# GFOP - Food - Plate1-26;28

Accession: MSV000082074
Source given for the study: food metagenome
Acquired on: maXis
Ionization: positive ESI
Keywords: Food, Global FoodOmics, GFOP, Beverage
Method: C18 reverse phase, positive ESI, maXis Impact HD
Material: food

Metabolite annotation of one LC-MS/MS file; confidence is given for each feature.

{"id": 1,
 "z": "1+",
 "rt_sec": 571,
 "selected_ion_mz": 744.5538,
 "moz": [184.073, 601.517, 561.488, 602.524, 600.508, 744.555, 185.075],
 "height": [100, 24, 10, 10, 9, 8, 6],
 "ann": ["C5H15NO4P+", "C39H69O4+", "C36H65O4+", "C35H73NO4P+", "C35H71NO4P+", "precursor", ""]}
Result: The ion is C41H79NO8P+. Class: Glycerophospholipids.

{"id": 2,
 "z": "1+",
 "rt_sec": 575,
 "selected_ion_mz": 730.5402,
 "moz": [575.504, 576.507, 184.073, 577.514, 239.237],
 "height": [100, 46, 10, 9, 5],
 "ann": ["C37H67O4+", "", "C5H15NO4P+", "", "C16H31O+"]}
Result: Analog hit: PE 34:2 | [M+H]+ | delta +14.0157 | +CH2. So [M+H]+ of C40H76NO8P. The formula is firmer than the structure.

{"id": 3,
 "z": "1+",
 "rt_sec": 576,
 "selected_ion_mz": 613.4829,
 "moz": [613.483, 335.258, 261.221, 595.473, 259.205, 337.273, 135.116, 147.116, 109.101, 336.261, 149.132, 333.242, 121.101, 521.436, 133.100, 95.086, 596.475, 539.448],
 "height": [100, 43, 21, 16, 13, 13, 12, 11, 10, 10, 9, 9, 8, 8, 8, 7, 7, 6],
 "ann": ["precursor", "C21H35O3+", "C18H29O+", "C39H63O4+", "C18H27O+", "C21H37O3+", "C10H15+", "C11H15+", "C8H13+", "", "C11H17+", "C21H33O3+", "C9H13+", "C36H57O2+", "C10H13+", "C7H11+", "", "C36H59O3+"]}
Result: Ion C39H65O5+, likely [M+H]+ of C39H64O5; structure open. Class: Glycerolipids.
